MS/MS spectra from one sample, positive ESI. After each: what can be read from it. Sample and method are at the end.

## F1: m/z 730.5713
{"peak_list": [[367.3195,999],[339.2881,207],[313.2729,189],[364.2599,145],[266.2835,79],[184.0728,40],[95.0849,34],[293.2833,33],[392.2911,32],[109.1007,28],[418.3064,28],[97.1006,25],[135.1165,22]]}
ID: Composition C41H81NO7P+; not identified further. Likely class: Glycerophospholipids. Observed at 3656 s.
Peak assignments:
184.0728 = C5H15NO4P+
266.2835 = C18H36N+
313.2729 = C19H37O3+
339.2881 = C21H39O3+
364.2599 = C18H39NO4P+
367.3195 = C23H43O3+

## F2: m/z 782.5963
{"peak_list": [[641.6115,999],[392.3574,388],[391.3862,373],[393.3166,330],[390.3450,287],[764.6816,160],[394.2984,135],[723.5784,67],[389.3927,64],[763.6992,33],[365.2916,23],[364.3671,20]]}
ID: Unknown. Observed at 3644 s.

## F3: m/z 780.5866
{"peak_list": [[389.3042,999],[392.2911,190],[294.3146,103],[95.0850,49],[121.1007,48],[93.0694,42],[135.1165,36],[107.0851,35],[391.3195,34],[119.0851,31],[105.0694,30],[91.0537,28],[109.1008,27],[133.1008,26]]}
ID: Composition C45H83NO7P+; not identified further. Observed at 3665 s.
Peak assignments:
93.0694 = C7H9+
95.0850 = C7H11+
121.1007 = C9H13+
294.3146 = C20H40N+
389.3042 = C25H41O3+
392.2911 = C20H43NO4P+

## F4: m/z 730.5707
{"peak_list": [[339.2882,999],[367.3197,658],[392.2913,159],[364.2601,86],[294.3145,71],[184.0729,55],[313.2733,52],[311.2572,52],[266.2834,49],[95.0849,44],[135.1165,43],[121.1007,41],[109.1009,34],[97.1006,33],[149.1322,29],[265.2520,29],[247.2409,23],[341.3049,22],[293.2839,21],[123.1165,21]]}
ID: Composition C41H81NO7P+; not identified further. Likely class: Glycerophospholipids. Observed at 3718 s.
Peak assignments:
95.0849 = C7H11+
121.1007 = C9H13+
135.1165 = C10H15+
184.0729 = C5H15NO4P+
266.2834 = C18H36N+
294.3145 = C20H40N+
311.2572 = C19H35O3+
313.2733 = C19H37O3+
339.2882 = C21H39O3+
364.2601 = C18H39NO4P+
367.3197 = C23H43O3+
392.2913 = C20H43NO4P+

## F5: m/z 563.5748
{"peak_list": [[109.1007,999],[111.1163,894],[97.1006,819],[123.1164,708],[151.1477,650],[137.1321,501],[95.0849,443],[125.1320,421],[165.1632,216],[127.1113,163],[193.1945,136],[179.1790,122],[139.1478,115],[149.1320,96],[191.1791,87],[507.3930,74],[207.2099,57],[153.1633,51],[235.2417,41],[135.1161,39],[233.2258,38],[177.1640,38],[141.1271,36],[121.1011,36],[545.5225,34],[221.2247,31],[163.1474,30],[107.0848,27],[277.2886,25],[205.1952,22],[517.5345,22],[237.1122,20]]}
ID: Ion C38H75O2+, likely [M+H]+ of C38H74O2; structure open. Observed at 3489 s.
Peak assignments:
95.0849 = C7H11+
97.1006 = C7H13+
109.1007 = C8H13+
111.1163 = C8H15+
123.1164 = C9H15+
125.1320 = C9H17+
127.1113 = C8H15O+
137.1321 = C10H17+
139.1478 = C10H19+
149.1320 = C11H17+
151.1477 = C11H19+
153.1633 = C11H21+
165.1632 = C12H21+
179.1790 = C13H23+
191.1791 = C14H23+
193.1945 = C14H25+
207.2099 = C15H27+
235.2417 = C17H31+

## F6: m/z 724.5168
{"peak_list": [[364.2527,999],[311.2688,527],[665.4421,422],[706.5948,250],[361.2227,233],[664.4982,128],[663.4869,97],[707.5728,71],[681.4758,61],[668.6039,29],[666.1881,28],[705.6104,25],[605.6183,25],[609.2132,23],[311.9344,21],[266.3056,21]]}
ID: No annotation. Observed at 3583 s.

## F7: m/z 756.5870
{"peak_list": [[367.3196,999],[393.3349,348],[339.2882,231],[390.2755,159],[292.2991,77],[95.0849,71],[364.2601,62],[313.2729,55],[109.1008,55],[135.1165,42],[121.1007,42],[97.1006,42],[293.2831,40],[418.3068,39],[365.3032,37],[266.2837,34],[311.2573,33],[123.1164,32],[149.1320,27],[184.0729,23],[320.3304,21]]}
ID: Composition C43H83NO7P+; not identified further. Observed at 3692 s.
Peak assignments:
95.0849 = C7H11+
97.1006 = C7H13+
109.1008 = C8H13+
121.1007 = C9H13+
135.1165 = C10H15+
292.2991 = C20H38N+
313.2729 = C19H37O3+
339.2882 = C21H39O3+
364.2601 = C18H39NO4P+
367.3196 = C23H43O3+
390.2755 = C20H41NO4P+
393.3349 = C25H45O3+

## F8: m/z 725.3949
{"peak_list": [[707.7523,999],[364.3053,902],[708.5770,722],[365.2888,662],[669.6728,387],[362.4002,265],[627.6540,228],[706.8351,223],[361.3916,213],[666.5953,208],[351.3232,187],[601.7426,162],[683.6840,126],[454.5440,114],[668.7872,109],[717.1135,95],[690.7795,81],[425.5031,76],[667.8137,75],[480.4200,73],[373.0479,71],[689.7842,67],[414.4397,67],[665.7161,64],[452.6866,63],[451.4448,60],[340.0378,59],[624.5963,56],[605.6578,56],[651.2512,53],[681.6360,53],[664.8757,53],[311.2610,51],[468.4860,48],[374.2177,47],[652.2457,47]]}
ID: Unassigned. Observed at 3652 s.

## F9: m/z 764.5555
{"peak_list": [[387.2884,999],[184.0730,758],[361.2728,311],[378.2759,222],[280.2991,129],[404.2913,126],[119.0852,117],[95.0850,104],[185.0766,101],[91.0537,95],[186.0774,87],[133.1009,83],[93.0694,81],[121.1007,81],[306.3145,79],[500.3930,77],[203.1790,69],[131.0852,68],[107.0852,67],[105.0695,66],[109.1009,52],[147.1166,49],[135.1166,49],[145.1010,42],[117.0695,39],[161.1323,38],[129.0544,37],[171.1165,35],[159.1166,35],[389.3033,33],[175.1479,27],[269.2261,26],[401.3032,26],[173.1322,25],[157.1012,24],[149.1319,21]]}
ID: Lipid: PC O-36:6 (C44H78NO7P, [M+H]+). Observed at 3461 s.
Peak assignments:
91.0537 = C7H7+
93.0694 = C7H9+
95.0850 = C7H11+
105.0695 = C8H9+
107.0852 = C8H11+
109.1009 = C8H13+
119.0852 = C9H11+
121.1007 = C9H13+
131.0852 = C10H11+
133.1009 = C10H13+
135.1166 = C10H15+
145.1010 = C11H13+
147.1166 = C11H15+
184.0730 = C5H15NO4P+
203.1790 = C15H23+
280.2991 = C19H38N+
306.3145 = C21H40N+
361.2728 = C23H37O3+
378.2759 = C19H41NO4P+
387.2884 = C25H39O3+
404.2913 = C21H43NO4P+

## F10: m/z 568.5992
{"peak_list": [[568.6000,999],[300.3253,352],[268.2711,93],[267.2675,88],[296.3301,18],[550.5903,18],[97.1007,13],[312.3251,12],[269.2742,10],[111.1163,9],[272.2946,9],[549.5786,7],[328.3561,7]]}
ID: Formula C37H77NO2 ([M+H]+), rings plus double bonds: 0. No structure assigned. Observed at 3724 s.
Peak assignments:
267.2675 = C18H35O+
296.3301 = C20H42N+
300.3253 = C19H42NO+
550.5903 = C37H76NO+ (loss of H2O)
568.6000 = precursor

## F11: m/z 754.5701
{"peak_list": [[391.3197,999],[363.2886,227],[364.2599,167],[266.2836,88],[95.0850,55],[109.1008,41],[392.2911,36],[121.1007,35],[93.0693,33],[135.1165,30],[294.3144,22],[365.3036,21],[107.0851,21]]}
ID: Composition C43H81NO7P+; not identified further. Likely class: Glycerophospholipids. Observed at 3603 s.
Peak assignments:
95.0850 = C7H11+
109.1008 = C8H13+
266.2836 = C18H36N+
363.2886 = C23H39O3+
364.2599 = C18H39NO4P+
391.3197 = C25H43O3+

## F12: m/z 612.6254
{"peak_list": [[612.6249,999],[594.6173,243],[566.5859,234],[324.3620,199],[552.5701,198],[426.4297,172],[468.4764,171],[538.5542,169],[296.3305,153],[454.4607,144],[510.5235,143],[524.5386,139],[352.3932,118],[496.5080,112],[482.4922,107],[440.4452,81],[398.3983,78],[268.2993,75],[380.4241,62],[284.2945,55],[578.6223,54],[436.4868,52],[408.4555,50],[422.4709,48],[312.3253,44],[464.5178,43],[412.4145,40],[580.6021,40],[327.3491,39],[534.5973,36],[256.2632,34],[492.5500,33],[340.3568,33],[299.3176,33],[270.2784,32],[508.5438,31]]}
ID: Ion C39H82NO3+; neutral C39H81NO3, RDBE 0; structure open. Observed at 3707 s.
Peak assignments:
256.2632 = C16H34NO+
268.2993 = C18H38N+
270.2784 = C17H36NO+
284.2945 = C18H38NO+
296.3305 = C20H42N+
312.3253 = C20H42NO+
324.3620 = C22H46N+
340.3568 = C22H46NO+
352.3932 = C24H50N+
380.4241 = C26H54N+
398.3983 = C25H52NO2+
408.4555 = C28H58N+
412.4145 = C26H54NO2+
422.4709 = C29H60N+
426.4297 = C27H56NO2+
436.4868 = C30H62N+
440.4452 = C28H58NO2+
454.4607 = C29H60NO2+
464.5178 = C32H66N+
468.4764 = C30H62NO2+
482.4922 = C31H64NO2+
492.5500 = C34H70N+
496.5080 = C32H66NO2+
508.5438 = C34H70NO+
510.5235 = C33H68NO2+
524.5386 = C34H70NO2+ (loss of C5H12O)
534.5973 = C37H76N+ (loss of C2H6O3)
538.5542 = C35H72NO2+ (loss of C4H10O)
552.5701 = C36H74NO2+ (loss of C3H8O)
566.5859 = C37H76NO2+ (loss of C2H6O)
580.6021 = C38H78NO2+ (loss of CH4O)
594.6173 = C39H80NO2+ (loss of H2O)
612.6249 = precursor

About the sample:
Species: Homo sapiens
Mass spectrometer: LTQ Orbitrap Velos
Sample metadata: time: 24 h; treatment: icMERS-CoV infection; extract: MPLEx chloroform phase (lipids); material: primary human microvascular endothelial cells; method: lipidomics, positive mode, HSS T3 column, LTQ Orbitrap Velos
Project: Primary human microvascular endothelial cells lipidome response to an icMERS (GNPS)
Keywords: omics, lipidomics, MERS-CoV
Accession: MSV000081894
